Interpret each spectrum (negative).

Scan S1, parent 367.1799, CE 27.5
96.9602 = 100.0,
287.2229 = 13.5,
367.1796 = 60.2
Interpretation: C16H31O7S-; most likely C16H32O7S as [M-H]-. No structure assigned.
Peak assignments: m/z 96.9602 HO4S- | m/z 287.2229 C16H31O4- (SO3 lost) | m/z 367.1796 C16H31O7S- (precursor)

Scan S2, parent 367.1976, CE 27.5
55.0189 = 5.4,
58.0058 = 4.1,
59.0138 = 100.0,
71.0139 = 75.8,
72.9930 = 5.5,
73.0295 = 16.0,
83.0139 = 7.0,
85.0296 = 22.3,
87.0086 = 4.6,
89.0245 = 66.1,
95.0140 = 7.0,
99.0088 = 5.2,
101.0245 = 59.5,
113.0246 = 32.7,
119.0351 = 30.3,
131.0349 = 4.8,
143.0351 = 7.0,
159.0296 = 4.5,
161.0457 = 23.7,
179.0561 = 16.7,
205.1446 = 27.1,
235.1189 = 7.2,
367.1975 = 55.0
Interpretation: The ion is C16H31O9-.
Peak assignments: m/z 55.0189 C3H3O- | m/z 59.0138 C2H3O2- | m/z 71.0139 C3H3O2- | m/z 72.9930 C2HO3- | m/z 73.0295 C3H5O2- | m/z 83.0139 C4H3O2- | m/z 85.0296 C4H5O2- | m/z 87.0086 C3H3O3- | m/z 89.0245 C3H5O3- | m/z 95.0140 C5H3O2- | m/z 99.0088 C4H3O3- | m/z 101.0245 C4H5O3- | m/z 113.0246 C5H5O3- | m/z 119.0351 C4H7O4- | m/z 131.0349 C5H7O4- | m/z 143.0351 C6H7O4- | m/z 159.0296 C6H7O5- | m/z 161.0457 C6H9O5- | m/z 179.0561 C6H11O6- | m/z 205.1446 C10H21O4- | m/z 235.1189 C10H19O6- | m/z 367.1975 C16H31O9- (precursor)

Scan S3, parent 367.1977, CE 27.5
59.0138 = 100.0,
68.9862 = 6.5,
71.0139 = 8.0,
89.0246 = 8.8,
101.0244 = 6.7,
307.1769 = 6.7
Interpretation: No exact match. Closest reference: 2-(hydroxymethyl)-6-(3-hydroxy-6-methylheptoxy)oxane-3,4,5-triol, CC(C)CCC(O)CCOC1OC(CO)C(O)C(O)C1O ([M+HCOO]- 353.1817), shifted by +14.0157 (+CH2). Formula C15H30O7, [M+HCOO]-. Most simply one more CH2 (methylated form or homolog), position undetermined. The scaffold is a hypothesis.
Peak assignments: m/z 59.0138 C2H3O2- | m/z 71.0139 C3H3O2- | m/z 101.0244 C4H5O3- | m/z 307.1769 C14H27O7- (C2H4O2 lost)

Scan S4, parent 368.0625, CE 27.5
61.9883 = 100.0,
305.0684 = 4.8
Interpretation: Unknown.

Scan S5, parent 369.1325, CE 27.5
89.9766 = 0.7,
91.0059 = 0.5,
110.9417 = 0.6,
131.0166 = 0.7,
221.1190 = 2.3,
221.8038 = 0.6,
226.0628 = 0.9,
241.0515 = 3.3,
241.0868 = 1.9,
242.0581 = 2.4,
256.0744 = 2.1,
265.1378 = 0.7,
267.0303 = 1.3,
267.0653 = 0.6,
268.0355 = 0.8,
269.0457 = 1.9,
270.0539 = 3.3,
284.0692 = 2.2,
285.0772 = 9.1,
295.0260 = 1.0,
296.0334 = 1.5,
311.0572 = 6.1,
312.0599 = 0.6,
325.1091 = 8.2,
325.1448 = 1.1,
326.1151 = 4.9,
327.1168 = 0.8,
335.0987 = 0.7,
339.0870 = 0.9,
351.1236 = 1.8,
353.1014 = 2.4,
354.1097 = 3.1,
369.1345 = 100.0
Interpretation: No confident match or formula.

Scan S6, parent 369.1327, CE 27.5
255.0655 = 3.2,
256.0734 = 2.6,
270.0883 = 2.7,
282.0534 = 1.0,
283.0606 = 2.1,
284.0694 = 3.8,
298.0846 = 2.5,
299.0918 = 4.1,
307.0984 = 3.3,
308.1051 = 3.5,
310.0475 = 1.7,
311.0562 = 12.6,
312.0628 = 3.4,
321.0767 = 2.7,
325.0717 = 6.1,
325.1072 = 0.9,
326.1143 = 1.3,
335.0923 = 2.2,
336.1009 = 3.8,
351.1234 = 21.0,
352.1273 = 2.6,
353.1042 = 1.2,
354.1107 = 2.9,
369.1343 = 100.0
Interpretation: Unknown.

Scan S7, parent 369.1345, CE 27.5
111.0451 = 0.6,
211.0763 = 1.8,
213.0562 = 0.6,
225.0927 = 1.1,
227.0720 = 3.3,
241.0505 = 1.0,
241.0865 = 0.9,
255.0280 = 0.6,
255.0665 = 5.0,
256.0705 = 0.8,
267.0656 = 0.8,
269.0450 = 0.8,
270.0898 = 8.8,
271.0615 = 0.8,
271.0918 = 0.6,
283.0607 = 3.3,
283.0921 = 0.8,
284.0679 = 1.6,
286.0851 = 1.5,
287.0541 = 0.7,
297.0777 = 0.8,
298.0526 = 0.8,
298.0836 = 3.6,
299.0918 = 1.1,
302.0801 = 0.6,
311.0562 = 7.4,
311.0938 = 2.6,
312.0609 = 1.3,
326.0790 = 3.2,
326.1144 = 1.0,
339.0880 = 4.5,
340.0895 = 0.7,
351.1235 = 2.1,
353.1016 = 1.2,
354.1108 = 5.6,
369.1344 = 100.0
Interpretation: C21H21O6-; most likely C21H22O6 as [M-H]-. No structure assigned.
Peak assignments: m/z 111.0451 C6H7O2- | m/z 211.0763 C14H11O2- | m/z 213.0562 C13H9O3- | m/z 225.0927 C15H13O2- | m/z 227.0720 C14H11O3- | m/z 241.0505 C14H9O4- | m/z 241.0865 C15H13O3- | m/z 255.0665 C15H11O4- | m/z 269.0450 C15H9O5- | m/z 270.0898 C16H14O4-• | m/z 271.0615 C15H11O5- (C6H10O lost) | m/z 283.0607 C16H11O5- (C5H10O lost) | m/z 286.0851 C16H14O5-• | m/z 297.0777 C17H13O5- (C4H8O lost) | m/z 299.0918 C17H15O5- (C4H6O lost) | m/z 311.0562 C17H11O6- (C4H10 lost) | m/z 311.0938 C18H15O5- (C3H6O lost) | m/z 326.0790 C18H14O6-• | m/z 339.0880 C19H15O6- (C2H6 lost) | m/z 351.1235 C21H19O5- (H2O lost) | m/z 354.1108 C20H18O6-• | m/z 369.1344 C21H21O6- (precursor)

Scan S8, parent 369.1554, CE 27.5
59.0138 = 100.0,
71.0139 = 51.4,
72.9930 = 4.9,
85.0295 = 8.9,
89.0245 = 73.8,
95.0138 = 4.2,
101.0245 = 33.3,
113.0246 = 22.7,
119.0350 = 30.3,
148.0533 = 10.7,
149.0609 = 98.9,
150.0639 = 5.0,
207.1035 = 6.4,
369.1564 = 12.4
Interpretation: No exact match. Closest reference: Hydroxytyrosol 1-O-glucoside, OCC1OC(OCCc2ccc(O)c(O)c2)C(O)C(O)C1O ([M-H]- 315.1085), shifted by +54.0470 (+C4H6). Ion C18H25O8-, neutral C18H26O8. The scaffold is a hypothesis.
Peak assignments: m/z 59.0138 C2H3O2- | m/z 71.0139 C3H3O2- | m/z 72.9930 C2HO3- | m/z 85.0295 C4H5O2- | m/z 89.0245 C3H5O3- | m/z 95.0138 C5H3O2- | m/z 101.0245 C4H5O3- | m/z 113.0246 C5H5O3- | m/z 119.0350 C4H7O4- | m/z 149.0609 C9H9O2- | m/z 207.1035 C12H15O3- | m/z 369.1564 C18H25O8- (precursor)

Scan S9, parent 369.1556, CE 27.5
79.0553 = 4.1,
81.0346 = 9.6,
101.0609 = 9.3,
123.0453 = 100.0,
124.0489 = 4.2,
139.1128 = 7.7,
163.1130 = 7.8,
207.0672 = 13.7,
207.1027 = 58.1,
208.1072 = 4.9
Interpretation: C18H25O8-; most likely C18H26O8 as [M-H]-. No structure assigned. Likely class: Organooxygen compounds.
Peak assignments: m/z 79.0553 C6H7- | m/z 81.0346 C5H5O- | m/z 101.0609 C5H9O2- | m/z 123.0453 C7H7O2- | m/z 139.1128 C9H15O- | m/z 163.1130 C11H15O- | m/z 207.0672 C11H11O4- | m/z 207.1027 C12H15O3-

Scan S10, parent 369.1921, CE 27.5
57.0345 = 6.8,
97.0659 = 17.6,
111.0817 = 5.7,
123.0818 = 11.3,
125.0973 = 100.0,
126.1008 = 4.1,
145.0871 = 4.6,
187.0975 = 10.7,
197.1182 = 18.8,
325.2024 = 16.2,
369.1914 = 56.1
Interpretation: C19H29O7-; most likely C19H30O7 as [M-H]-. No structure assigned.
Chance of each structure for C19H30O7 [M-H]-: 0.12 O=C(O)CCCCCCCC(=O)C(=O)C(=O)CCCCCCCC(=O)O (in silico) | 0.88 something else
Peak assignments: m/z 57.0345 C3H5O- | m/z 97.0659 C6H9O- | m/z 111.0817 C7H11O- | m/z 123.0818 C8H11O- | m/z 125.0973 C8H13O- | m/z 145.0871 C7H13O3- | m/z 187.0975 C9H15O4- | m/z 197.1182 C11H17O3- | m/z 325.2024 C18H29O5- (CO2 lost) | m/z 369.1914 C19H29O7- (precursor)

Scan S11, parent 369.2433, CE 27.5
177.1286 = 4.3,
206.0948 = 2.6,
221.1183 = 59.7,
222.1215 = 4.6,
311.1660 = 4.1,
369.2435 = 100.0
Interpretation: C24H33O3-; most likely C24H34O3 as [M-H]-. No structure assigned.
Chance of each structure for C24H34O3 [M-H]-: 0.34 CC(CC(C)(C)C(=O)OC1(C)C2CC3CC(C2)CC1C3)c1ccc(O)cc1 | 0.14 CC(CC(C)(C)C(=O)OC1(C)CC2CC1C1CCCC21)c1ccc(O)cc1 | 0.05 CCC(C)(C)c1ccc(OCC(=O)OC2(C)C3CC4CC(C3)CC2C4)cc1 | 0.47 something else
Peak assignments: m/z 177.1286 C12H17O- | m/z 221.1183 C13H17O3- | m/z 311.1660 C20H23O3- (C4H10 lost) | m/z 369.2435 C24H33O3- (precursor)

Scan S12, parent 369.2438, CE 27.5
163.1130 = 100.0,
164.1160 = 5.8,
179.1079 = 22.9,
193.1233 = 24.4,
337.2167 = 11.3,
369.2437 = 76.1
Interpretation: C24H33O3-; most likely C24H34O3 as [M-H]-. No structure assigned. Likely class: Benzene and substituted derivatives.
Peak assignments: m/z 163.1130 C11H15O- | m/z 179.1079 C11H15O2- | m/z 193.1233 C12H17O2- | m/z 337.2167 C23H29O2- (CH4O lost) | m/z 369.2437 C24H33O3- (precursor)

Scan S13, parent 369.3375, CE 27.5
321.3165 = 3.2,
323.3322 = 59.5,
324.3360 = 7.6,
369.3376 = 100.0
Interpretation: The ion is C23H45O3-. Likely class: Fatty Acyls.
Peak assignments: m/z 321.3165 C22H41O- (CH4O2 lost) | m/z 323.3322 C22H43O- (CH2O2 lost) | m/z 369.3376 C23H45O3- (precursor)

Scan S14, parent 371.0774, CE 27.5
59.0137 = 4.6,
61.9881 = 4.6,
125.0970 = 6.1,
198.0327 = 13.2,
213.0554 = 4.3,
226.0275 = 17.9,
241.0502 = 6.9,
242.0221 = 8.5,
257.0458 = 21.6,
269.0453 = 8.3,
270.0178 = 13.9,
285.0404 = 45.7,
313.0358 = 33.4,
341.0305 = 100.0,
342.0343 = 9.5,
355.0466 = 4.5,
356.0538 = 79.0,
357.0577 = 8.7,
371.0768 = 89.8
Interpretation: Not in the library, but it fragments like Ayanin (COc1cc(O)c2c(=O)c(OC)c(-c3ccc(OC)c(O)c3)oc2c1) offset by +27.9949 = +CO. Likely C19H16O8, observed as [M-H]-. The formula is firmer than the structure.
Peak assignments: m/z 213.0554 C13H9O3- | m/z 241.0502 C14H9O4- | m/z 257.0458 C14H9O5- | m/z 269.0453 C15H9O5- | m/z 285.0404 C15H9O6- (C4H6O2 lost) | m/z 313.0358 C16H9O7- (C3H6O lost) | m/z 341.0305 C17H9O8- (C2H6 lost) | m/z 355.0466 C18H11O8- (CH4 lost) | m/z 356.0538 C18H12O8-• | m/z 371.0768 C19H15O8- (precursor)

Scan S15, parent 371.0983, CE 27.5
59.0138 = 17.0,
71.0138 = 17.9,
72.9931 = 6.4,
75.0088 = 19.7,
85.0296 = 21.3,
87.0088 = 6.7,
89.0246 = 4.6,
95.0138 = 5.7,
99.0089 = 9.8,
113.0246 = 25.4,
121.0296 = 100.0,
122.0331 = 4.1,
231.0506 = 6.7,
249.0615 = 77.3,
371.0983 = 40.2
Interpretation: [M-H]-, C16H20O10, O=C(OCC(O)COC1OC(C(=O)O)C(O)C(O)C1O)c1ccccc1, 6-(3-benzoyloxy-2-hydroxypropoxy)-3,4,5-trihydroxyoxane-2-carboxylic acid [level 2] Isomers are not excluded. (Organooxygen compounds).
Peak assignments: m/z 59.0138 C2H3O2- | m/z 71.0138 C3H3O2- | m/z 72.9931 C2HO3- | m/z 75.0088 C2H3O3- | m/z 85.0296 C4H5O2- | m/z 87.0088 C3H3O3- | m/z 89.0246 C3H5O3- | m/z 95.0138 C5H3O2- | m/z 99.0089 C4H3O3- | m/z 113.0246 C5H5O3- | m/z 121.0296 C7H5O2- | m/z 231.0506 C9H11O7- | m/z 249.0615 C9H13O8- | m/z 371.0983 C16H19O10- (precursor)

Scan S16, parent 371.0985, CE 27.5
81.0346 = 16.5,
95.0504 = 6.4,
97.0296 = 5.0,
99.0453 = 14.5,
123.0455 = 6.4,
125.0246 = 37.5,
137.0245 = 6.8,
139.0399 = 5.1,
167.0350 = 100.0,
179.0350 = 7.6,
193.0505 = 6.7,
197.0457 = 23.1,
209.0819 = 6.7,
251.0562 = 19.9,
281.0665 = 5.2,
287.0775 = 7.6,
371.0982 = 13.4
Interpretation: C16H19O10-; most likely C16H20O10 as [M-H]-. No structure assigned.
Peak assignments: m/z 81.0346 C5H5O- | m/z 95.0504 C6H7O- | m/z 97.0296 C5H5O2- | m/z 99.0453 C5H7O2- | m/z 123.0455 C7H7O2- | m/z 125.0246 C6H5O3- | m/z 137.0245 C7H5O3- | m/z 139.0399 C7H7O3- | m/z 167.0350 C8H7O4- | m/z 179.0350 C9H7O4- | m/z 193.0505 C10H9O4- | m/z 197.0457 C9H9O5- | m/z 209.0819 C11H13O4- | m/z 251.0562 C12H11O6- | m/z 281.0665 C13H13O7- (C3H6O3 lost) | m/z 287.0775 C12H15O8- (C4H4O2 lost) | m/z 371.0982 C16H19O10- (precursor)

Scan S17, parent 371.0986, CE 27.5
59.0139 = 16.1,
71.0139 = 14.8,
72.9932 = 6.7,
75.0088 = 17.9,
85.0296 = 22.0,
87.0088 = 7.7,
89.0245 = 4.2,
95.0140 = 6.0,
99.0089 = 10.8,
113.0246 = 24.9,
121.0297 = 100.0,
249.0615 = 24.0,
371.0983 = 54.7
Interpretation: Neutral formula C16H20O10 ([M-H]-); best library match 6-(3-benzoyloxy-2-hydroxypropoxy)-3,4,5-trihydroxyoxane-2-carboxylic acid, SMILES O=C(OCC(O)COC1OC(C(=O)O)C(O)C(O)C1O)c1ccccc1. Isomers are not excluded. (Organic oxygen compounds / Organooxygen compounds).
Peak assignments: m/z 59.0139 C2H3O2- | m/z 71.0139 C3H3O2- | m/z 72.9932 C2HO3- | m/z 75.0088 C2H3O3- | m/z 85.0296 C4H5O2- | m/z 87.0088 C3H3O3- | m/z 89.0245 C3H5O3- | m/z 95.0140 C5H3O2- | m/z 99.0089 C4H3O3- | m/z 113.0246 C5H5O3- | m/z 121.0297 C7H5O2- | m/z 249.0615 C9H13O8- | m/z 371.0983 C16H19O10- (precursor)

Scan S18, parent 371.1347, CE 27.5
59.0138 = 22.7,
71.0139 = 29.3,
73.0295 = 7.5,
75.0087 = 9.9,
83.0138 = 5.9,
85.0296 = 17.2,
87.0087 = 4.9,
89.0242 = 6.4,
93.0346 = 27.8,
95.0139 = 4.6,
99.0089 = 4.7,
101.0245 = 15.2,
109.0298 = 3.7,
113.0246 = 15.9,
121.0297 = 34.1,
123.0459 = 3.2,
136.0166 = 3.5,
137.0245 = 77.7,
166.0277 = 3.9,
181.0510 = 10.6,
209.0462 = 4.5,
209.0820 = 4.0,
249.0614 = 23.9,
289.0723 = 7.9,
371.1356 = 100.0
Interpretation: C17H23O9-; most likely C17H24O9 as [M-H]-. No structure assigned.
Peak assignments: m/z 59.0138 C2H3O2- | m/z 71.0139 C3H3O2- | m/z 73.0295 C3H5O2- | m/z 75.0087 C2H3O3- | m/z 83.0138 C4H3O2- | m/z 85.0296 C4H5O2- | m/z 87.0087 C3H3O3- | m/z 89.0242 C3H5O3- | m/z 93.0346 C6H5O- | m/z 95.0139 C5H3O2- | m/z 99.0089 C4H3O3- | m/z 101.0245 C4H5O3- | m/z 109.0298 C6H5O2- | m/z 113.0246 C5H5O3- | m/z 121.0297 C7H5O2- | m/z 123.0459 C7H7O2- | m/z 137.0245 C7H5O3- | m/z 181.0510 C9H9O4- | m/z 209.0462 C10H9O5- | m/z 209.0820 C11H13O4- | m/z 249.0614 C9H13O8- | m/z 289.0723 C15H13O6- (C2H10O3 lost) | m/z 371.1356 C17H23O9- (precursor)

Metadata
Species named by the depositors: Callistemon rigidus
MS platform: Q Exactive
Project: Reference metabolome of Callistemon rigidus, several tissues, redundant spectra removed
